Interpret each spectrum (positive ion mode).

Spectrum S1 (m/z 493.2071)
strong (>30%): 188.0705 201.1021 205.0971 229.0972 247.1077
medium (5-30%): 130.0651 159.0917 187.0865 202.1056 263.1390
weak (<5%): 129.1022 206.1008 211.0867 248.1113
The ion is C26H29N4O6+. Class: Carboxylic acids and derivatives. Confidence 0.98. Observed at 2.9 min.
Assigned peaks: 263.1390 = C14H19N2O3+; 247.1077 = C13H15N2O3+; 229.0972 = C13H13N2O2+; 205.0971 = C11H13N2O2+; 201.1021 = C12H13N2O+; 188.0705 = C11H10NO2+; 187.0865 = C11H11N2O+; 159.0917 = C10H11N2+; 130.0651 = C9H8N+

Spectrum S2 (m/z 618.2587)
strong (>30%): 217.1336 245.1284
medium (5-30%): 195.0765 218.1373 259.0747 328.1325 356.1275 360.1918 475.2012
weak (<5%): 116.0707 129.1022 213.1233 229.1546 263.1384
Ion C29H40N5O8S+, likely [M+H]+ of C29H39N5O8S; structure open. Class: Polypeptides. Confidence 0.98. Observed at 3.0 min.
Chance of each structure for C29H39N5O8S [M+H]+: CS(=O)CCC(NC(=O)C1CCC(=O)N1)C(=O)N1CCCC1C(=O)NC(Cc1ccccc1)C(=O)N1CCCC1C(=O)O (in silico) 0.14; not listed 0.86
Assigned peaks: 475.2012 = C23H31N4O5S+; 356.1275 = C15H22N3O5S+; 245.1284 = C14H17N2O2+; 217.1336 = C13H17N2O+; 213.1233 = C10H17N2O3+; 195.0765 = C9H11N2O3+; 129.1022 = C6H13N2O+; 116.0707 = C5H10NO2+

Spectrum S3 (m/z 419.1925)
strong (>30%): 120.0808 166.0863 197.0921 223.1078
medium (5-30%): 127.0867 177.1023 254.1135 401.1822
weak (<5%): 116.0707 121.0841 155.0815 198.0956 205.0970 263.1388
Ion C20H27N4O6+, likely [M+H]+ of C20H26N4O6; structure open. Confidence 0.96. Observed at 3.0 min.
Assigned peaks: 401.1822 = C20H25N4O5+ (H2O lost); 254.1135 = C11H16N3O4+; 223.1078 = C11H15N2O3+; 197.0921 = C9H13N2O3+; 177.1023 = C10H13N2O+; 166.0863 = C9H12NO2+; 127.0867 = C6H11N2O+; 120.0808 = C8H10N+

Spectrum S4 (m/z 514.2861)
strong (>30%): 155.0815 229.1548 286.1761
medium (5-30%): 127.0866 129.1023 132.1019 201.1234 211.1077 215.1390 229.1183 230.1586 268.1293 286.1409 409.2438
Ion C23H40N5O8+, likely [M+H]+ of C23H39N5O8; structure open. Class: Polypeptides. Confidence 0.94. Observed at 3.0 min.
Assigned peaks: 409.2438 = C20H33N4O5+; 286.1761 = C13H24N3O4+; 268.1293 = C12H18N3O4+; 229.1548 = C11H21N2O3+; 229.1183 = C10H17N2O4+; 215.1390 = C10H19N2O3+; 211.1077 = C10H15N2O3+; 201.1234 = C9H17N2O3+; 155.0815 = C7H11N2O2+; 132.1019 = C6H14NO2+; 129.1023 = C6H13N2O+; 127.0866 = C6H11N2O+

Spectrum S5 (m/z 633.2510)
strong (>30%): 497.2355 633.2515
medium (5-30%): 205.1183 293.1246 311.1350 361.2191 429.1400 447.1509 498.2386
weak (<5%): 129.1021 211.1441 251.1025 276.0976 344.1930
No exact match. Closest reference: Mirubactin, N=C(N)NCCCC(NC(=O)c1cccc(O)c1O)C(=O)NC(CCCN(C=O)OC(=O)c1cccc(O)c1O)C(=O)O ([M+H]+ 605.2202), shifted by +28.0313 (+C2H4). 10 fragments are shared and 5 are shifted. Likely C28H36N6O11, observed as [M+H]+. The scaffold is a hypothesis. Observed at 3.1 min.
Assigned peaks: 633.2515 = C28H37N6O11+ (precursor); 447.1509 = C20H23N4O8+; 361.2191 = C14H29N6O5+; 276.0976 = C13H14N3O4+; 251.1025 = C12H15N2O4+; 205.1183 = C8H17N2O4+

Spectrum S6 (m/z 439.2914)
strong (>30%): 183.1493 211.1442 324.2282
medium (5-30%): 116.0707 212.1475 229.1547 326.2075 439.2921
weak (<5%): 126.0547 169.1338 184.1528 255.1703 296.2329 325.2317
Ion C22H39N4O5+, likely [M+H]+ of C22H38N4O5; structure open. Class: Polypeptides. Confidence 0.97. Observed at 3.1 min.
Chance of each structure for C22H38N4O5 [M+H]+: CC(C)CC(N)C(=O)N1CCCC1C(=O)NC(CC(C)C)C(=O)N1CCCC1C(=O)O (in silico) 0.07; CCC(C)C(N)C(=O)N1CCCC1C(=O)NC(CC(C)C)C(=O)N1CCCC1C(=O)O (in silico) 0.04; CCC(C)C(NC(=O)C1CCCN1C(=O)C(N)CC(C)C)C(=O)N1CCCC1C(=O)O (in silico) 0.03; not listed 0.86
Assigned peaks: 439.2921 = C22H39N4O5+ (precursor); 326.2075 = C16H28N3O4+; 324.2282 = C17H30N3O3+; 229.1547 = C11H21N2O3+; 211.1442 = C11H19N2O2+; 183.1493 = C10H19N2O+; 116.0707 = C5H10NO2+

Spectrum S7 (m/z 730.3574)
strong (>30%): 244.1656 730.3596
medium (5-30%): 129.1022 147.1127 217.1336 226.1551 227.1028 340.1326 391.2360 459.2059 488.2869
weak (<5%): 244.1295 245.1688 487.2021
Ion C35H52N7O8S+, likely [M+H]+ of C35H51N7O8S; structure open. Confidence 0.92. Observed at 3.1 min.
Chance of each structure for C35H51N7O8S [M+H]+: CSCCC(NC(=O)C1CCC(=O)N1)C(=O)N1CCCC1C(=O)NC(Cc1ccccc1)C(=O)N1CCCC1C(=O)NC(CCCCN)C(=O)O (in silico) 0.23; not listed 0.77
Assigned peaks: 730.3596 = C35H52N7O8S+ (precursor); 487.2021 = C24H31N4O5S+; 244.1656 = C11H22N3O3+; 226.1551 = C11H20N3O2+; 217.1336 = C13H17N2O+; 147.1127 = C6H15N2O2+; 129.1022 = C6H13N2O+

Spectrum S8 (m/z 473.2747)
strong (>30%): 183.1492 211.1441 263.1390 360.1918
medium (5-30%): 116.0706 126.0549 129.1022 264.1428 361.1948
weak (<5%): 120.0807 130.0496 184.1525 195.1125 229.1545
Ion C25H37N4O5+, likely [M+H]+ of C25H36N4O5; structure open. Class: Polypeptides. Confidence 0.96. Observed at 3.2 min.
Chance of each structure for C25H36N4O5 [M+H]+: CCC(C)C(N)C(=O)N1CCCC1C(=O)N1CCCC1C(=O)NC(Cc1ccccc1)C(=O)O (in silico) 0.06; CC(C)CC(N)C(=O)N1CCCC1C(=O)N1CCCC1C(=O)NC(Cc1ccccc1)C(=O)O (in silico) 0.05; not listed 0.89
Assigned peaks: 360.1918 = C19H26N3O4+; 263.1390 = C14H19N2O3+; 211.1441 = C11H19N2O2+; 195.1125 = C10H15N2O2+; 183.1492 = C10H19N2O+; 129.1022 = C6H13N2O+; 126.0549 = C6H8NO2+; 116.0706 = C5H10NO2+

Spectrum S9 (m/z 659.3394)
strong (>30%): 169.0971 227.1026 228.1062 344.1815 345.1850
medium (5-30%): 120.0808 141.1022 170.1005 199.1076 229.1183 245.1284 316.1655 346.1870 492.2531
Ion C32H47N6O9+, likely [M+H]+ of C32H46N6O9; structure open. Class: Carboxylic acids and derivatives. Confidence 0.97. Observed at 3.2 min.
Chance of each structure for C32H46N6O9 [M+H]+: CC(N)C(=O)N1CCCC1C(=O)NC(Cc1ccccc1)C(=O)N1CCCC1C(=O)NC(CCC(=O)O)C(=O)NC(C(=O)O)C(C)C (in silico) 0.23; not listed 0.77
Assigned peaks: 344.1815 = C15H26N3O6+; 316.1655 = C17H22N3O3+; 245.1284 = C14H17N2O2+; 229.1183 = C10H17N2O4+; 227.1026 = C10H15N2O4+; 199.1076 = C9H15N2O3+; 169.0971 = C8H13N2O2+; 141.1022 = C7H13N2O+; 120.0808 = C8H10N+

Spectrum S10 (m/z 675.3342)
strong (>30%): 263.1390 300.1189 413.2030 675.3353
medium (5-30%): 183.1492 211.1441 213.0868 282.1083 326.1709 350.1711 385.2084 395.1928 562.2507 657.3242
Ion C32H47N6O10+, likely [M+H]+ of C32H46N6O10; structure open. Class: Peptidomimetics. Confidence 0.94. Observed at 3.2 min.
Assigned peaks: 675.3353 = C32H47N6O10+ (precursor); 657.3242 = C32H45N6O9+ (H2O lost); 562.2507 = C26H36N5O9+; 413.2030 = C18H29N4O7+; 350.1711 = C17H24N3O5+; 326.1709 = C15H24N3O5+; 300.1189 = C12H18N3O6+; 282.1083 = C12H16N3O5+; 263.1390 = C14H19N2O3+; 213.0868 = C9H13N2O4+; 211.1441 = C11H19N2O2+; 183.1492 = C10H19N2O+

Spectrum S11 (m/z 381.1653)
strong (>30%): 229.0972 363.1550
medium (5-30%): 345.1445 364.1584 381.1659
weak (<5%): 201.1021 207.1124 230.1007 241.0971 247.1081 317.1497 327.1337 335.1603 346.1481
Ion C18H25N2O7+, likely [M+H]+ of C18H24N2O7; structure open. Confidence 0.99. Observed at 3.2 min.
Assigned peaks: 381.1659 = C18H25N2O7+ (precursor); 363.1550 = C18H23N2O6+ (H2O lost); 345.1445 = C18H21N2O5+ (2 H2O lost); 229.0972 = C13H13N2O2+; 201.1021 = C12H13N2O+

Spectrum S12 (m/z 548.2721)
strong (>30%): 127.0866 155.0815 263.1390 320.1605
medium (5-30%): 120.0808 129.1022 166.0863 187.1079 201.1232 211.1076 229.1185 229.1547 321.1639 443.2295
Ion C26H38N5O8+, likely [M+H]+ of C26H37N5O8; structure open. Class: Polypeptides. Confidence 0.99. Observed at 3.3 min.
Assigned peaks: 443.2295 = C23H31N4O5+; 320.1605 = C16H22N3O4+; 263.1390 = C14H19N2O3+; 229.1547 = C11H21N2O3+; 229.1185 = C10H17N2O4+; 211.1076 = C10H15N2O3+; 201.1232 = C9H17N2O3+; 187.1079 = C8H15N2O3+; 166.0863 = C9H12NO2+; 155.0815 = C7H11N2O2+; 129.1022 = C6H13N2O+; 127.0866 = C6H11N2O+; 120.0808 = C8H10N+

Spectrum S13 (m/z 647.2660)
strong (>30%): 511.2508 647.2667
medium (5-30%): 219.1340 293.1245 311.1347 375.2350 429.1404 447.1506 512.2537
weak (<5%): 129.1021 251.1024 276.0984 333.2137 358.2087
Level 3: related to the [M+H]+ ion of Mirubactin, N=C(N)NCCCC(NC(=O)c1cccc(O)c1O)C(=O)NC(CCCN(C=O)OC(=O)c1cccc(O)c1O)C(=O)O, with +C3H6 (+42.0470 Da). 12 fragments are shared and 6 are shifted. That gives C29H38N6O11 ([M+H]+). Observed at 3.3 min.
Assigned peaks: 647.2667 = C29H39N6O11+ (precursor); 511.2508 = C22H35N6O8+; 447.1506 = C20H23N4O8+; 375.2350 = C15H31N6O5+; 276.0984 = C13H14N3O4+; 251.1024 = C12H15N2O4+; 219.1340 = C9H19N2O4+

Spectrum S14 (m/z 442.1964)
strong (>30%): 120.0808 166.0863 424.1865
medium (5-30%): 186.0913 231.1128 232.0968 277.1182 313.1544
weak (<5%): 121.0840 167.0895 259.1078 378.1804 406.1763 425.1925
Ion C23H28N3O6+, likely [M+H]+ of C23H27N3O6; structure open. Class: Carboxylic acids and derivatives. Confidence 1.00. Observed at 3.4 min.
Chance of each structure for C23H27N3O6 [M+H]+: NC(CCC(=O)NC(Cc1ccccc1)C(=O)NC(Cc1ccccc1)C(=O)O)C(=O)O (in silico) 0.09; NC(CCC(=O)NC(Cc1ccccc1)C(=O)O)C(=O)NC(Cc1ccccc1)C(=O)O (in silico) 0.08; Glu-Phe-Phe, NC(CCC(=O)O)C(=O)NC(Cc1ccccc1)C(=O)NC(Cc1ccccc1)C(=O)O 0.04; not listed 0.79
Assigned peaks: 424.1865 = C23H26N3O5+ (H2O lost); 313.1544 = C18H21N2O3+; 277.1182 = C14H17N2O4+; 232.0968 = C13H14NO3+; 231.1128 = C13H15N2O2+; 186.0913 = C12H12NO+; 166.0863 = C9H12NO2+; 120.0808 = C8H10N+

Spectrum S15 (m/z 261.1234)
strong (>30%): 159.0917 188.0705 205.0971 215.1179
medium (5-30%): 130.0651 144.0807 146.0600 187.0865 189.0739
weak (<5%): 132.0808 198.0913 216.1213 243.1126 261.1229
The ion is C14H17N2O3+. Class: Carboxylic acids and derivatives. Possibly formed in the source. Confidence 1.00. Observed at 3.4 min.
Assigned peaks: 261.1229 = C14H17N2O3+ (precursor); 243.1126 = C14H15N2O2+ (H2O lost); 215.1179 = C13H15N2O+ (CH2O2 lost); 205.0971 = C11H13N2O2+ (C3H4O lost); 188.0705 = C11H10NO2+ (C3H7NO lost); 187.0865 = C11H11N2O+ (C3H6O2 lost); 159.0917 = C10H11N2+; 146.0600 = C9H8NO+; 144.0807 = C10H10N+; 130.0651 = C9H8N+

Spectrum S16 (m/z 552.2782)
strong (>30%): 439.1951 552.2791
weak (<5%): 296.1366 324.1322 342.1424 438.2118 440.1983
Ion C27H39N5NaO6+, likely [M+Na]+ of C27H39N5O6; structure open. Class: Polypeptides. Confidence 0.98. Observed at 3.5 min.
Chance of each structure for C27H39N5O6 [M+Na]+: CCC(C)C(NC(=O)C1CCCN1C(=O)C(Cc1ccccc1)NC(=O)C1CCCN1C(=O)CN)C(=O)O 0.48; CC(C)CC(NC(=O)C1CCCN1C(=O)C(Cc1ccccc1)NC(=O)C1CCCN1C(=O)CN)C(=O)O 0.11; not listed 0.41
Assigned peaks: 552.2791 = C27H39N5NaO6+ (precursor); 439.1951 = C21H28N4NaO5+

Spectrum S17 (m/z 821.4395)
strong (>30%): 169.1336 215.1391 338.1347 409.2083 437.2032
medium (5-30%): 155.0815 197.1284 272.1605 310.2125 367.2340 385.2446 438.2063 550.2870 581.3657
Ion C38H61N8O12+, likely [M+H]+ of C38H60N8O12; structure open. Class: Polypeptides. Confidence 0.93. Observed at 3.5 min.
Chance of each structure for C38H60N8O12 [M+H]+: CC(C)CC(NC(=O)C(NC(=O)C1CCCN1C(=O)C(CCC(=O)O)NC(=O)C1CCC(=O)N1)C(C)C)C(=O)NCC(=O)N1CCCC1C(=O)NC(C(=O)O)C(C)C (in silico) 0.20; not listed 0.80
Assigned peaks: 310.2125 = C16H28N3O3+; 215.1391 = C10H19N2O3+; 197.1284 = C10H17N2O2+; 169.1336 = C9H17N2O+; 155.0815 = C7H11N2O2+

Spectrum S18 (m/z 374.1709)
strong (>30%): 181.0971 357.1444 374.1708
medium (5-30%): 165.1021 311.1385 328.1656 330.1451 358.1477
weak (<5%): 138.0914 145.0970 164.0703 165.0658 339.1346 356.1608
The ion is C19H24N3O5+. Confidence 0.98. Observed at 3.7 min.
Assigned peaks: 374.1708 = C19H24N3O5+ (precursor); 357.1444 = C19H21N2O5+ (NH3 lost); 330.1451 = C17H20N3O4+ (C2H4O lost); 328.1656 = C18H22N3O3+ (CH2O2 lost); 311.1385 = C18H19N2O3+ (CH5NO2 lost); 181.0971 = C9H13N2O2+; 165.1021 = C9H13N2O+; 145.0970 = C6H13N2O2+

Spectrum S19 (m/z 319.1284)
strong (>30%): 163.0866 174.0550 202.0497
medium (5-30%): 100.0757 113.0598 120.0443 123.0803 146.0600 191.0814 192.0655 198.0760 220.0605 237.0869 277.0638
Ion C16H19N2O5+, likely [M+H]+ of C16H18N2O5; structure open. Confidence 0.84. Observed at 3.8 min.
Chance of each structure for C16H18N2O5 [M+H]+: CCC=CC(=O)NC(CC(=O)c1ccccc1NC=O)C(=O)O (in silico) 0.11; not listed 0.89
Assigned peaks: 237.0869 = C11H13N2O4+ (C5H6O lost); 220.0605 = C11H10NO4+ (C5H9NO lost); 202.0497 = C11H8NO3+; 198.0760 = C9H12NO4+; 192.0655 = C10H10NO3+; 191.0814 = C10H11N2O2+; 174.0550 = C10H8NO2+; 163.0866 = C9H11N2O+; 146.0600 = C9H8NO+; 123.0803 = C8H11O+; 120.0443 = C7H6NO+; 113.0598 = C6H9O2+; 100.0757 = C5H10NO+

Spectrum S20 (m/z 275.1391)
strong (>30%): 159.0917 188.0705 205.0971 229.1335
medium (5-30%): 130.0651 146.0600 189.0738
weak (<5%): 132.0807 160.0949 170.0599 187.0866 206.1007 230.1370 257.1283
Ion C15H19N2O3+, likely [M+H]+ of C15H18N2O3; structure open. Class: Carboxylic acids and derivatives. Confidence 0.99. Observed at 3.9 min.
Chance of each structure for C15H18N2O3 [M+H]+: 3-(1H-indol-3-yl)-2-(2-methylpropanamido)propanoic acid, CC(C)C(=O)NC(Cc1c[nH]c2ccccc12)C(=O)O 0.07; C4:0 N-Acyl Tryptophan, CCCC(=O)NC(Cc1c[nH]c2ccccc12)C(=O)O (in silico) 0.05; not listed 0.88
Assigned peaks: 257.1283 = C15H17N2O2+ (H2O lost); 229.1335 = C14H17N2O+ (CH2O2 lost); 205.0971 = C11H13N2O2+ (C4H6O lost); 188.0705 = C11H10NO2+ (C4H9NO lost); 187.0866 = C11H11N2O+ (C4H8O2 lost); 159.0917 = C10H11N2+; 146.0600 = C9H8NO+; 130.0651 = C9H8N+

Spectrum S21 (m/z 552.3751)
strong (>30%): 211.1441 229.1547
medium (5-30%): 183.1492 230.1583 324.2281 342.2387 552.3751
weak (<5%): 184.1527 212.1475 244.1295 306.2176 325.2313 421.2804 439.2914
Ion C28H50N5O6+, likely [M+H]+ of C28H49N5O6; structure open. Class: Carboxylic acids and derivatives. Confidence 0.98. Observed at 3.9 min.
Chance of each structure for C28H49N5O6 [M+H]+: CC(C)CC(N)C(=O)N1CCCC1C(=O)NC(CC(C)C)C(=O)N1CCCC1C(=O)NC(CC(C)C)C(=O)O 0.33; CCC(C)C(N)C(=O)N1CCCC1C(=O)NC(C(=O)N1CCCC1C(=O)NC(C(=O)O)C(C)CC)C(C)CC (in silico) 0.10; not listed 0.57
Assigned peaks: 552.3751 = C28H50N5O6+ (precursor); 342.2387 = C17H32N3O4+; 324.2281 = C17H30N3O3+; 229.1547 = C11H21N2O3+; 211.1441 = C11H19N2O2+; 183.1492 = C10H19N2O+

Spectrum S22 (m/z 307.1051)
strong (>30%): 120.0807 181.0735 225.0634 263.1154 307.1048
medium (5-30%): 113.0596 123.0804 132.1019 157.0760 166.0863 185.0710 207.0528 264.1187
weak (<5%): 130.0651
Ion C16H16N2NaO3+, likely [M+Na]+ of C16H16N2O3; structure open. Confidence 0.94. Observed at 3.9 min.
Chance of each structure for C16H16N2O3 [M+Na]+: CC(C)=CC(=O)NC(=Cc1c[nH]c2ccccc12)C(=O)O 0.36; not listed 0.64
Assigned peaks: 307.1048 = C16H16N2NaO3+ (precursor); 263.1154 = C15H16N2NaO+ (CO2 lost); 225.0634 = C11H10N2NaO2+ (C5H6O lost); 207.0528 = C11H8N2NaO+; 185.0710 = C11H9N2O+; 181.0735 = C10H10N2Na+; 166.0863 = C9H12NO2+; 157.0760 = C10H9N2+; 130.0651 = C9H8N+; 123.0804 = C8H11O+; 120.0807 = C8H10N+; 113.0596 = C6H9O2+

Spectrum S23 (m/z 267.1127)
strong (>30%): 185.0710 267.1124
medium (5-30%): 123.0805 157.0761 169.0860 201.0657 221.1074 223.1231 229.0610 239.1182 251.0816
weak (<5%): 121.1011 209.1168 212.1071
The ion is C16H15N2O2+. Confidence 1.00. Observed at 3.9 min.
Assigned peaks: 267.1124 = C16H15N2O2+ (precursor); 251.0816 = C15H11N2O2+ (CH4 lost); 239.1182 = C15H15N2O+ (CO lost); 223.1231 = C15H15N2+ (CO2 lost); 221.1074 = C15H13N2+ (CH2O2 lost); 212.1071 = C14H14NO+ (C2HNO lost); 201.0657 = C11H9N2O2+ (C5H6 lost); 185.0710 = C11H9N2O+ (C5H6O lost); 157.0761 = C10H9N2+; 123.0805 = C8H11O+

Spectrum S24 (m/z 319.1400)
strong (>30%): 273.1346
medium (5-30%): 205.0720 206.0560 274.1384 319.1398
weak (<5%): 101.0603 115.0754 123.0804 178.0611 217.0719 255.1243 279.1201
Ion C15H19N4O4+, likely [M+H]+ of C15H18N4O4; structure open. Class: Carboxylic acids and derivatives. Confidence 0.97. Observed at 4.0 min.
Chance of each structure for C15H18N4O4 [M+H]+: CCC(C)C(NC(=O)c1ccc2nc(C)[nH]c(=O)c2n1)C(=O)O (in silico) 0.15; not listed 0.85
Assigned peaks: 319.1398 = C15H19N4O4+ (precursor); 273.1346 = C14H17N4O2+ (CH2O2 lost); 206.0560 = C9H8N3O3+; 205.0720 = C9H9N4O2+

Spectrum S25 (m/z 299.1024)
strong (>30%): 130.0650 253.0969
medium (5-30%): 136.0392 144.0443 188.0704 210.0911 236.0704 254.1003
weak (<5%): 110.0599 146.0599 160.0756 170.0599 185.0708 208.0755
Ion C16H15N2O4+, likely [M+H]+ of C16H14N2O4; structure open. Class: Carboxylic acids and derivatives. Confidence 0.99. Observed at 4.1 min.
Chance of each structure for C16H14N2O4 [M+H]+: 2-(2-furylcarbonylamino)-3-indol-3-ylpropanoic acid, O=C(NC(Cc1c[nH]c2ccccc12)C(=O)O)c1ccco1 0.25; not listed 0.75
Assigned peaks: 253.0969 = C15H13N2O2+ (CH2O2 lost); 236.0704 = C15H10NO2+ (CH5NO2 lost); 210.0911 = C14H12NO+ (C2H3NO3 lost); 188.0704 = C11H10NO2+; 185.0708 = C11H9N2O+; 170.0599 = C11H8NO+; 144.0443 = C9H6NO+; 136.0392 = C7H6NO2+; 130.0650 = C9H8N+

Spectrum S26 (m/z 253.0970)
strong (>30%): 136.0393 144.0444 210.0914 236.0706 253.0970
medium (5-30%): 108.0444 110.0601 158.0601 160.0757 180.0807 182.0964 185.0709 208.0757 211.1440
The ion is C15H13N2O2+. Confidence 1.00. Observed at 4.1 min.
Assigned peaks: 253.0970 = C15H13N2O2+ (precursor); 236.0706 = C15H10NO2+ (NH3 lost); 210.0914 = C14H12NO+ (HNCO lost); 208.0757 = C14H10NO+ (CH3NO lost); 185.0709 = C11H9N2O+ (C4H4O lost); 182.0964 = C13H12N+ (C2HNO2 lost); 180.0807 = C13H10N+ (C2H3NO2 lost); 160.0757 = C10H10NO+ (C5H3NO lost); 158.0601 = C10H8NO+ (C5H5NO lost); 144.0444 = C9H6NO+; 136.0393 = C7H6NO2+; 110.0601 = C6H8NO+; 108.0444 = C6H6NO+

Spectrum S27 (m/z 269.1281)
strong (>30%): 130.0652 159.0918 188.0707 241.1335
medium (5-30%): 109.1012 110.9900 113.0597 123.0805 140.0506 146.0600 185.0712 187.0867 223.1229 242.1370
Best ion formula, uncertain: C16H17N2O2+. Confidence 0.84. Observed at 4.4 min.
Assigned peaks: 241.1335 = C15H17N2O+ (CO lost); 223.1229 = C15H15N2+ (CH2O2 lost); 188.0707 = C11H10NO2+ (C5H7N lost); 187.0867 = C11H11N2O+ (C5H6O lost); 185.0712 = C11H9N2O+ (C5H8O lost); 159.0918 = C10H11N2+; 146.0600 = C9H8NO+; 130.0652 = C9H8N+; 123.0805 = C8H11O+; 113.0597 = C6H9O2+; 109.1012 = C8H13+

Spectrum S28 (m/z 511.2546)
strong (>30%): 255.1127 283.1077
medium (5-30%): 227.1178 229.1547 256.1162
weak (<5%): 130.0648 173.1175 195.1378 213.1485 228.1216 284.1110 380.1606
Ion C27H35N4O6+, likely [M+H]+ of C27H34N4O6; structure open. Confidence 0.95. Observed at 4.4 min.
Assigned peaks: 283.1077 = C16H15N2O3+; 255.1127 = C15H15N2O2+; 229.1547 = C11H21N2O3+; 227.1178 = C14H15N2O+

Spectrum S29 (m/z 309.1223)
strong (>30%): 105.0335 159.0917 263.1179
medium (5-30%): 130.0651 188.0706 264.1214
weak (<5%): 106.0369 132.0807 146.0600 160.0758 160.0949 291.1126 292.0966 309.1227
[M+H]+, C18H16N2O3, O=C(NC(Cc1c[nH]c2ccccc12)C(=O)O)c1ccccc1, N-Benzoyl-L-Tryptophan [level 2]. Belongs to Benzenoids / Benzene and substituted derivatives. Observed at 4.6 min.
Assigned peaks: 309.1227 = C18H17N2O3+ (precursor); 292.0966 = C18H14NO3+ (NH3 lost); 291.1126 = C18H15N2O2+ (H2O lost); 263.1179 = C17H15N2O+ (CH2O2 lost); 188.0706 = C11H10NO2+ (piece *C(Cc1c[nH]c2ccccc12)C(=O)O); 160.0758 = C10H10NO+; 159.0917 = C10H11N2+ tryptophan immonium; 146.0600 = C9H8NO+; 132.0807 = C9H10N+ (piece *Cc1c[nH]c2ccccc12); 130.0651 = C9H8N+ indolylmethyl (quinolinium); 105.0335 = C7H5O+ benzoyl

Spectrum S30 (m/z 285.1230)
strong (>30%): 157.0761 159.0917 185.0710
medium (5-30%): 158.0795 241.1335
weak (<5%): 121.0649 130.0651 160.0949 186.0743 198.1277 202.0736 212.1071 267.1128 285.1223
Ion C16H17N2O3+, likely [M+H]+ of C16H16N2O3; structure open. Confidence 0.87. Observed at 4.7 min.
Chance of each structure for C16H16N2O3 [M+H]+: CC(C)=CC(=O)NC(=Cc1c[nH]c2ccccc12)C(=O)O 0.18; not listed 0.82
Assigned peaks: 285.1223 = C16H17N2O3+ (precursor); 241.1335 = C15H17N2O+ (CO2 lost); 185.0710 = C11H9N2O+; 159.0917 = C10H11N2+; 157.0761 = C10H9N2+; 130.0651 = C9H8N+

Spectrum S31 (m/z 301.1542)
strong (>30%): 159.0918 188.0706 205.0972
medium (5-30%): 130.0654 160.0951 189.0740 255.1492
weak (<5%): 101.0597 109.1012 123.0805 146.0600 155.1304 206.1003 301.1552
Ion C17H21N2O3+, likely [M+H]+ of C17H20N2O3; structure open. Class: Carboxylic acids and derivatives. Confidence 0.95. Observed at 4.9 min.
Assigned peaks: 301.1552 = C17H21N2O3+ (precursor); 255.1492 = C16H19N2O+ (CH2O2 lost); 205.0972 = C11H13N2O2+ (C6H8O lost); 188.0706 = C11H10NO2+; 159.0918 = C10H11N2+; 130.0654 = C9H8N+; 123.0805 = C8H11O+

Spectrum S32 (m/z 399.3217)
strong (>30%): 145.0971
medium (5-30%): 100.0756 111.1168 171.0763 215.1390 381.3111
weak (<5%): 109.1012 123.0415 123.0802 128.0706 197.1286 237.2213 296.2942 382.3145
Ion C22H43N2O4+, likely [M+H]+ of C22H42N2O4; structure open. Class: Carboxylic acids and derivatives. Confidence 0.91. Observed at 7.6 min.
Chance of each structure for C22H42N2O4 [M+H]+: CCCCCCCCCCCC(O)C(C)(C)C(=O)NC1CCCCN(O)C1=O (in silico) 0.12; not listed 0.88
Assigned peaks: 381.3111 = C22H41N2O3+ (H2O lost); 296.2942 = C19H38NO+; 215.1390 = C10H19N2O3+; 171.0763 = C7H11N2O3+; 145.0971 = C6H13N2O2+; 123.0802 = C8H11O+; 111.1168 = C8H15+; 100.0756 = C5H10NO+

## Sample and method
Sample origin: Streptomyces sp.
MS platform: Q Exactive
Preparation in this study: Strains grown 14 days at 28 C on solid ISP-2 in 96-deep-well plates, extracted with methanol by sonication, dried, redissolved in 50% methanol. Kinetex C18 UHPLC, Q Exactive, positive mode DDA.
Time: 14 days
Method: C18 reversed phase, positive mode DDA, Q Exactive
Extract: methanol
Material: culture extract
Medium: ISP-2 agar
Study: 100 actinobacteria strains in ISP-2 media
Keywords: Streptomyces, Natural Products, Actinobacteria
